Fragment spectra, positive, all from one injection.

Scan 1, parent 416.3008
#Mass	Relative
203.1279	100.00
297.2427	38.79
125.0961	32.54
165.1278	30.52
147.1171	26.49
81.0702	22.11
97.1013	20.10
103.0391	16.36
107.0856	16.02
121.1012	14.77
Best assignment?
Ion formula C22H42NO6+; adduct and structure open. (p = 0.94). RT 10.7 min.
Peak formulas, by exact mass: 297.2427: C18H33O3+; 203.1279: C10H19O4+; 165.1278: C11H17O+; 147.1171: C11H15+; 125.0961: C8H13O+; 107.0856: C8H11+; 103.0391: C4H7O3+; 97.1013: C7H13+; 81.0702: C6H9+

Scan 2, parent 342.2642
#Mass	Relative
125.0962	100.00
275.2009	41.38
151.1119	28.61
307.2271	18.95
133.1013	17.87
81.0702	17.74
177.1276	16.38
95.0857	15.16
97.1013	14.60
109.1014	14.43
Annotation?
Ion formula C19H36NO4+; adduct and structure open. (p = 0.99). RT 10.5 min.
Peak formulas, by exact mass: 307.2271: C19H31O3+ (H2O + NH3 lost); 275.2009: C18H27O2+ (CH9NO2 lost); 177.1276: C12H17O+; 151.1119: C10H15O+; 133.1013: C10H13+; 125.0962: C8H13O+; 109.1014: C8H13+; 97.1013: C7H13+; 95.0857: C7H11+; 81.0702: C6H9+

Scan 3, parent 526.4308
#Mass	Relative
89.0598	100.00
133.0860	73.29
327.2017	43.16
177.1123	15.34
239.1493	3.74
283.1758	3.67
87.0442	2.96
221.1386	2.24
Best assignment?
Likely formula C27H56O8 ([M+NH4]+, ion C27H60NO8+). (p = 0.99). RT 10.7 min.
Possible structures for C27H56O8 [M+NH4]+ (probability): CCCCCCCCCCCCCOCCOCCOCCOCCOCCOCCOCCO 0.19; CCCCCCCCCCCC(C)OCCOCCOCCOCCOCCOCCOCCO (in silico) 0.10; not listed 0.71
Peak formulas, by exact mass: 327.2017: C14H31O8+

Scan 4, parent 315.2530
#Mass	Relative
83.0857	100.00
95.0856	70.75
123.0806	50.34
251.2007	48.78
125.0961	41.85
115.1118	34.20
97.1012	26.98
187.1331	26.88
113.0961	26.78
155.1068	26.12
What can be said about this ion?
Likely formula C18H34O4 ([M+H]+, ion C18H35O4+). (p = 0.87). RT 10.4 min.
Peak formulas, by exact mass: 251.2007: C16H27O2+ (C2H8O2 lost); 187.1331: C10H19O3+; 155.1068: C9H15O2+; 125.0961: C8H13O+; 123.0806: C8H11O+; 115.1118: C7H15O+; 113.0961: C7H13O+; 97.1012: C7H13+; 95.0856: C7H11+; 83.0857: C6H11+

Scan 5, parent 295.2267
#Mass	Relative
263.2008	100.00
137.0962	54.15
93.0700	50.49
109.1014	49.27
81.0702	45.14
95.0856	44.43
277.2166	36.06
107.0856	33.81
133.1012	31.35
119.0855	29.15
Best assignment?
Ion formula C18H31O3+; adduct and structure open. (p = 1.00). RT 10.6 min.
Peak formulas, by exact mass: 277.2166: C18H29O2+ (H2O lost); 263.2008: C17H27O2+ (CH4O lost); 137.0962: C9H13O+; 133.1012: C10H13+; 119.0855: C9H11+; 109.1014: C8H13+; 107.0856: C8H11+; 95.0856: C7H11+; 93.0700: C7H9+; 81.0702: C6H9+

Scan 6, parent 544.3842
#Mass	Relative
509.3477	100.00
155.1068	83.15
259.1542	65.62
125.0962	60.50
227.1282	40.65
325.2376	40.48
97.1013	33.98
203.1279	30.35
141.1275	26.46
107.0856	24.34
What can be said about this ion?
Likely formula C29H50O8 ([M+NH4]+, ion C29H54NO8+). (p = 0.98). RT 10.6 min.
Peak formulas, by exact mass: 509.3477: C29H49O7+ (H2O + NH3 lost); 325.2376: C19H33O4+; 259.1542: C13H23O5+; 227.1282: C12H19O4+; 203.1279: C10H19O4+; 155.1068: C9H15O2+; 141.1275: C9H17O+; 125.0962: C8H13O+; 107.0856: C8H11+; 97.1013: C7H13+

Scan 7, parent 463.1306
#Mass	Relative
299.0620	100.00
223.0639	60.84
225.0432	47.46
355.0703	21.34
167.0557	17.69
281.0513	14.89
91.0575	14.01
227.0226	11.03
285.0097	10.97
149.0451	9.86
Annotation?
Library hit: CC1CN(c2ccc(OC(F)(F)F)cc2)CC(C)N1S(=O)(=O)c1cccc2c1CC(C(=O)O)C2; C23H25F3N2O5S; [M+H-2H2O]+. RT 10.7 min.
Peak formulas, by exact mass: 299.0620: C16H9F2N2O2+; 91.0575: C4H11S+

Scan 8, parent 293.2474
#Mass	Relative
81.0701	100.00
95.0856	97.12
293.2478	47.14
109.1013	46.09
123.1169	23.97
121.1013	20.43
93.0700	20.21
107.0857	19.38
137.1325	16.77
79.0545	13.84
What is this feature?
Ion formula C19H33O2+; adduct and structure open. (p = 1.00). RT 10.6 min.
Peak formulas, by exact mass: 293.2478: C19H33O2+ (precursor); 137.1325: C10H17+; 123.1169: C9H15+; 109.1013: C8H13+; 107.0857: C8H11+; 95.0856: C7H11+; 93.0700: C7H9+; 81.0701: C6H9+; 79.0545: C6H7+

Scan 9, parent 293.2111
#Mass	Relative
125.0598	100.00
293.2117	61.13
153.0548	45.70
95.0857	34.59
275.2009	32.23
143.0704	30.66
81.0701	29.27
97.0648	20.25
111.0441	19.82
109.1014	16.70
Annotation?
Ion formula C18H29O3+; adduct and structure open. (p = 1.00). RT 10.5 min.
Peak formulas, by exact mass: 293.2117: C18H29O3+ (precursor); 275.2009: C18H27O2+ (H2O lost); 153.0548: C8H9O3+; 143.0704: C7H11O3+; 125.0598: C7H9O2+; 111.0441: C6H7O2+; 109.1014: C8H13+; 97.0648: C6H9O+; 95.0857: C7H11+; 81.0701: C6H9+

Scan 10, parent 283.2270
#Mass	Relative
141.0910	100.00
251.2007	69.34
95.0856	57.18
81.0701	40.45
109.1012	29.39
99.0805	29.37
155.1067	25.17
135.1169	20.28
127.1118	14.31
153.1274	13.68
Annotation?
Ion formula C17H31O3+; adduct and structure open. (p = 0.98). RT 10.5 min.
Peak formulas, by exact mass: 251.2007: C16H27O2+ (CH4O lost); 155.1067: C9H15O2+; 153.1274: C10H17O+; 141.0910: C8H13O2+; 135.1169: C10H15+; 127.1118: C8H15O+; 109.1012: C8H13+; 99.0805: C6H11O+; 95.0856: C7H11+; 81.0701: C6H9+

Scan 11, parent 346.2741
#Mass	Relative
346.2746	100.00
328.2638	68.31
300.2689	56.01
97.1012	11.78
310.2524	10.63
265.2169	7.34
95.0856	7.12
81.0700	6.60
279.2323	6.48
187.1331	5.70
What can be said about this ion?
Ion formula C22H36NO2+; adduct and structure open. (p = 1.00). RT 10.7 min.
Peak formulas, by exact mass: 346.2746: C22H36NO2+ (precursor); 328.2638: C22H34NO+ (H2O lost); 310.2524: C22H32N+ (2 H2O lost); 300.2689: C21H34N+ (CH2O2 lost); 279.2323: C18H31O2+ (C4H5N lost); 265.2169: C17H29O2+ (C5H7N lost); 97.1012: C7H13+; 95.0856: C7H11+; 81.0700: C6H9+

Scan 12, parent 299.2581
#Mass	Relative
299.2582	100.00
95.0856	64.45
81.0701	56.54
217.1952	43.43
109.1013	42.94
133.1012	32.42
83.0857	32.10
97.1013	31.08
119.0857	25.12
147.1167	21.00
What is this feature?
Ion formula C18H35O3+; adduct and structure open. (p = 1.00). RT 10.3 min.
Peak formulas, by exact mass: 299.2582: C18H35O3+ (precursor); 217.1952: C16H25+ (C2H10O3 lost); 147.1167: C11H15+; 133.1012: C10H13+; 119.0857: C9H11+; 109.1013: C8H13+; 97.1013: C7H13+; 95.0856: C7H11+; 83.0857: C6H11+; 81.0701: C6H9+

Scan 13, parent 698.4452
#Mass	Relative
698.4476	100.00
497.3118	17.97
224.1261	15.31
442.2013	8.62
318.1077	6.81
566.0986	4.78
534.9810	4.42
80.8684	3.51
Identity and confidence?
No confident match or formula. RT 10.5 min.

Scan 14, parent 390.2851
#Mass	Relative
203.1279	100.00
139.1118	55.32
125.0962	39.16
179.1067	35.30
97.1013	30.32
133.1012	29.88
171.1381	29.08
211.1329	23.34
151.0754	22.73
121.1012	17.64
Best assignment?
Likely formula C20H36O6 ([M+NH4]+, ion C20H40NO6+). (p = 0.95). RT 10.7 min.
Peak formulas, by exact mass: 211.1329: C12H19O3+; 203.1279: C10H19O4+; 179.1067: C11H15O2+; 171.1381: C10H19O2+; 151.0754: C9H11O2+; 139.1118: C9H15O+; 133.1012: C10H13+; 125.0962: C8H13O+; 97.1013: C7H13+

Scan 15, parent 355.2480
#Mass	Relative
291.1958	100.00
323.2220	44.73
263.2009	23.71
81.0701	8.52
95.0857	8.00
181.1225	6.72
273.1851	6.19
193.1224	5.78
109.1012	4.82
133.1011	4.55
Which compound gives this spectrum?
Ion formula C20H35O5+; adduct and structure open. (p = 1.00). RT 10.5 min.
Peak formulas, by exact mass: 323.2220: C19H31O4+ (CH4O lost); 291.1958: C18H27O3+ (C2H8O2 lost); 273.1851: C18H25O2+ (C2H10O3 lost); 263.2009: C17H27O2+ (C3H8O3 lost); 193.1224: C12H17O2+; 181.1225: C11H17O2+; 133.1011: C10H13+; 109.1012: C8H13+; 95.0857: C7H11+; 81.0701: C6H9+

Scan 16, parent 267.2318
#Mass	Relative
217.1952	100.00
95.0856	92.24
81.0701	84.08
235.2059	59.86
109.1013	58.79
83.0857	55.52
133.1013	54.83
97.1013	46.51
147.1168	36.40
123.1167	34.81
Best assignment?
Ion formula C17H31O2+; adduct and structure open. (p = 1.00). RT 10.3 min.
Peak formulas, by exact mass: 235.2059: C16H27O+ (CH4O lost); 217.1952: C16H25+ (CH6O2 lost); 133.1013: C10H13+; 123.1167: C9H15+; 109.1013: C8H13+; 97.1013: C7H13+; 95.0856: C7H11+; 83.0857: C6H11+; 81.0701: C6H9+

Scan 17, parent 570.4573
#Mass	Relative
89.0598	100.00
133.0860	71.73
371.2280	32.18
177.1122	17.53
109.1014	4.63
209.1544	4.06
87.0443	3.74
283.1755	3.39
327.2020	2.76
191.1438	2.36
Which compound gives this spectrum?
Likely formula C29H60O9 ([M+NH4]+, ion C29H64NO9+). (p = 0.95). RT 10.7 min.
Possible structures for C29H60O9 [M+NH4]+ (probability): CCCCCCCCCCCC(C)OCCOCCOCCOCCOCCOCCOCCOCCO 0.26; CCCCCCCCCCCCCOCCOCCOCCOCCOCCOCCOCCOCCO 0.14; CCCCCCCCCCC(CC)OCCOCCOCCOCCOCCOCCOCCOCCO (in silico) 0.04; CCCCCCC(CCCCCC)OCCOCCOCCOCCOCCOCCOCCOCCO (in silico) 0.03; not listed 0.53
Peak formulas, by exact mass: 371.2280: C16H35O9+; 209.1544: C13H21O2+; 177.1122: C8H17O4+; 133.0860: C6H13O3+; 109.1014: C8H13+; 89.0598: C4H9O2+

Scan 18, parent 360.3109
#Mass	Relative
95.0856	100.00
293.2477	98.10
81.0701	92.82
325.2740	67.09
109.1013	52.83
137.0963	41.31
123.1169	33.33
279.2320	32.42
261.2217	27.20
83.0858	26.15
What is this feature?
Likely formula C20H38O4 ([M+NH4]+, ion C20H42NO4+). (p = 0.95). RT 10.6 min.
Peak formulas, by exact mass: 325.2740: C20H37O3+ (H2O + NH3 lost); 293.2477: C19H33O2+ (CH9NO2 lost); 279.2320: C18H31O2+ (C2H11NO2 lost); 261.2217: C18H29O+ (C2H13NO3 lost); 137.0963: C9H13O+; 123.1169: C9H15+; 109.1013: C8H13+; 95.0856: C7H11+; 83.0858: C6H11+; 81.0701: C6H9+

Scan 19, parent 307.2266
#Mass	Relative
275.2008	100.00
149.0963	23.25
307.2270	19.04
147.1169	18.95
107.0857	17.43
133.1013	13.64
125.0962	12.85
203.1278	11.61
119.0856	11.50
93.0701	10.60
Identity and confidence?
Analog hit: FA 18:2;O3 | [M+H-2H2O]+ | delta +14.0157 | +CH2. That gives C19H31O3+. Probably one more CH2 (methylated form or homolog); the site is not known. The link is tentative. RT 10.6 min.
Peak formulas, by exact mass: 307.2270: C19H31O3+ (precursor); 275.2008: C18H27O2+ (CH4O lost); 149.0963: C10H13O+; 147.1169: C11H15+; 133.1013: C10H13+; 125.0962: C8H13O+; 119.0856: C9H11+; 107.0857: C8H11+; 93.0701: C7H9+

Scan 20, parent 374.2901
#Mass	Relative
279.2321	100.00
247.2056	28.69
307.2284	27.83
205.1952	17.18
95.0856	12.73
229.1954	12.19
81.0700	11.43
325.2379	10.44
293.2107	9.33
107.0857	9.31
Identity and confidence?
Likely formula C20H36O5 ([M+NH4]+, ion C20H40NO5+). (p = 0.98). RT 10.5 min.
Peak formulas, by exact mass: 325.2379: C19H33O4+ (CH7NO lost); 293.2107: C18H29O3+ (C2H11NO2 lost); 279.2321: C18H31O2+ (C2H9NO3 lost); 247.2056: C17H27O+; 229.1954: C17H25+; 205.1952: C15H25+; 107.0857: C8H11+; 95.0856: C7H11+; 81.0700: C6H9+

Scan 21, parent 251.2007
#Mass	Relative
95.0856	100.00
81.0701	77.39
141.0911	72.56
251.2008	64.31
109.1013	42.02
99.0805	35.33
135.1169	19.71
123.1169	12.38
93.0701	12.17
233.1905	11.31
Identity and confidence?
Ion formula C16H27O2+; adduct and structure open. (p = 1.00). RT 10.5 min.
Peak formulas, by exact mass: 251.2008: C16H27O2+ (precursor); 233.1905: C16H25O+ (H2O lost); 141.0911: C8H13O2+; 135.1169: C10H15+; 123.1169: C9H15+; 109.1013: C8H13+; 99.0805: C6H11O+; 95.0856: C7H11+; 93.0701: C7H9+; 81.0701: C6H9+

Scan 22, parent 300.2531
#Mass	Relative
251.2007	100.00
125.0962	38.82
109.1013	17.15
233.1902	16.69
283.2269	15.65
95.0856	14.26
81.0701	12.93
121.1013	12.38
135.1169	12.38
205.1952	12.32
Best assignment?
Ion formula C17H34NO3+; adduct and structure open. (p = 1.00). RT 10.5 min.
Peak formulas, by exact mass: 283.2269: C17H31O3+ (NH3 lost); 251.2007: C16H27O2+ (CH7NO lost); 233.1902: C16H25O+ (CH9NO2 lost); 205.1952: C15H25+ (C2H9NO3 lost); 135.1169: C10H15+; 125.0962: C8H13O+; 109.1013: C8H13+; 95.0856: C7H11+; 81.0701: C6H9+

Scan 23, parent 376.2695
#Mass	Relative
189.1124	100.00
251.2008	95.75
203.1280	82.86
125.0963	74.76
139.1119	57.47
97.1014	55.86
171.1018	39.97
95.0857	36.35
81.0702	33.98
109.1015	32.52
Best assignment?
Ion formula C19H38NO6+; adduct and structure open. (p = 0.95). RT 10.5 min.
Peak formulas, by exact mass: 251.2008: C16H27O2+; 203.1280: C10H19O4+; 189.1124: C9H17O4+; 171.1018: C9H15O3+; 139.1119: C9H15O+; 125.0963: C8H13O+; 109.1015: C8H13+; 97.1014: C7H13+; 95.0857: C7H11+; 81.0702: C6H9+

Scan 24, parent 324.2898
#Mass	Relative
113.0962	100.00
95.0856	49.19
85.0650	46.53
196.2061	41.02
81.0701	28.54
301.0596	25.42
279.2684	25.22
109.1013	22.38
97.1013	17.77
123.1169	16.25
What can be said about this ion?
Ion formula C20H38NO2+; adduct and structure open. (p = 0.97). RT 10.7 min.
Peak formulas, by exact mass: 279.2684: C19H35O+ (CH3NO lost); 196.2061: C13H26N+; 123.1169: C9H15+; 113.0962: C7H13O+; 109.1013: C8H13+; 97.1013: C7H13+; 95.0856: C7H11+; 85.0650: C5H9O+; 81.0701: C6H9+

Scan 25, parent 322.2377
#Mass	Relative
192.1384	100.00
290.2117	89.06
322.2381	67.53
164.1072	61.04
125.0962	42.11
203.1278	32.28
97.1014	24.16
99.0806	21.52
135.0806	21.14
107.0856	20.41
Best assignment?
Likely formula C19H31NO3 ([M+H]+, ion C19H32NO3+). (p = 0.99). RT 10.4 min.
Peak formulas, by exact mass: 322.2381: C19H32NO3+ (precursor); 290.2117: C18H28NO2+ (CH4O lost); 192.1384: C12H18NO+; 164.1072: C10H14NO+; 135.0806: C9H11O+; 125.0962: C8H13O+; 107.0856: C8H11+; 99.0806: C6H11O+; 97.1014: C7H13+

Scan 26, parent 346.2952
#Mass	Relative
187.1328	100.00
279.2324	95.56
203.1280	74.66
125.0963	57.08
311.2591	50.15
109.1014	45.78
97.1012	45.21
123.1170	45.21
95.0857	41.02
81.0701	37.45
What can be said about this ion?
Likely formula C19H36O4 ([M+NH4]+, ion C19H40NO4+). (p = 0.96). RT 10.3 min.
Peak formulas, by exact mass: 311.2591: C19H35O3+ (H2O + NH3 lost); 279.2324: C18H31O2+ (CH9NO2 lost); 203.1280: C10H19O4+; 187.1328: C10H19O3+; 125.0963: C8H13O+; 123.1170: C9H15+; 109.1014: C8H13+; 97.1012: C7H13+; 95.0857: C7H11+; 81.0701: C6H9+

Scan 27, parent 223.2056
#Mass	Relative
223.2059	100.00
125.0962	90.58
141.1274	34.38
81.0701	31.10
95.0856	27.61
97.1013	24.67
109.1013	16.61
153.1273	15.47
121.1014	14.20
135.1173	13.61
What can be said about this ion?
Ion formula C15H27O+; adduct and structure open. (p = 1.00). RT 10.5 min.
Peak formulas, by exact mass: 223.2059: C15H27O+ (precursor); 153.1273: C10H17O+ (C5H10 lost); 141.1274: C9H17O+ (C6H10 lost); 135.1173: C10H15+ (C5H12O lost); 125.0962: C8H13O+ (C7H14 lost); 109.1013: C8H13+; 97.1013: C7H13+; 95.0856: C7H11+; 81.0701: C6H9+

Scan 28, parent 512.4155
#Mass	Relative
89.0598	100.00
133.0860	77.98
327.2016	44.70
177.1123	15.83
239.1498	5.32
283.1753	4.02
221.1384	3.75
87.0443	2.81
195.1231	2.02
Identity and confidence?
Likely formula C26H54O8 ([M+NH4]+, ion C26H58NO8+). (p = 0.96). RT 10.4 min.
Possible structures for C26H54O8 [M+NH4]+ (probability): Dodecylheptaglycol, CCCCCCCCCCCCOCCOCCOCCOCCOCCOCCOCCO 0.30; CCCCCCCCCCC(C)OCCOCCOCCOCCOCCOCCOCCO (in silico) 0.05; not listed 0.65
Peak formulas, by exact mass: 327.2016: C14H31O8+; 283.1753: C12H27O7+; 239.1498: C10H23O6+; 177.1123: C8H17O4+; 133.0860: C6H13O3+; 89.0598: C4H9O2+

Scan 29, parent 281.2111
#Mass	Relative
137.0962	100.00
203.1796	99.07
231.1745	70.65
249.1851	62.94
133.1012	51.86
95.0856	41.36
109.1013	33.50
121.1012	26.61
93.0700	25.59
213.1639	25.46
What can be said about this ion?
Ion formula C17H29O3+; adduct and structure open. (p = 1.00). RT 10.4 min.
Peak formulas, by exact mass: 249.1851: C16H25O2+ (CH4O lost); 231.1745: C16H23O+ (CH6O2 lost); 213.1639: C16H21+ (CH8O3 lost); 203.1796: C15H23+ (C2H6O3 lost); 137.0962: C9H13O+; 133.1012: C10H13+; 109.1013: C8H13+; 95.0856: C7H11+; 93.0700: C7H9+

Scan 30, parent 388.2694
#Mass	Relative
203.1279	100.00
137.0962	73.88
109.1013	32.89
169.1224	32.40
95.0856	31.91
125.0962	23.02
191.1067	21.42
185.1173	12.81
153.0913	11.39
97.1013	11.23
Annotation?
Likely formula C20H34O6 ([M+NH4]+, ion C20H38NO6+). (p = 0.97). RT 10.5 min.
Peak formulas, by exact mass: 203.1279: C10H19O4+; 191.1067: C12H15O2+; 185.1173: C10H17O3+; 169.1224: C10H17O2+; 153.0913: C9H13O2+; 137.0962: C9H13O+; 125.0962: C8H13O+; 109.1013: C8H13+; 97.1013: C7H13+; 95.0856: C7H11+

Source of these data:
Source given for the study: environmental samples
Preparation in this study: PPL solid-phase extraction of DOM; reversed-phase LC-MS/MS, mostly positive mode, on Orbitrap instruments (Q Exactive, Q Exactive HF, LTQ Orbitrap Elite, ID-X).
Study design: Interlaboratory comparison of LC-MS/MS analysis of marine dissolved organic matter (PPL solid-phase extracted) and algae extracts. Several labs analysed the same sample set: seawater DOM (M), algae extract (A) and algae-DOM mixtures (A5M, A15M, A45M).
This injection: extract: PPL solid-phase extraction; material: algae extract; method: laboratory 1
Study: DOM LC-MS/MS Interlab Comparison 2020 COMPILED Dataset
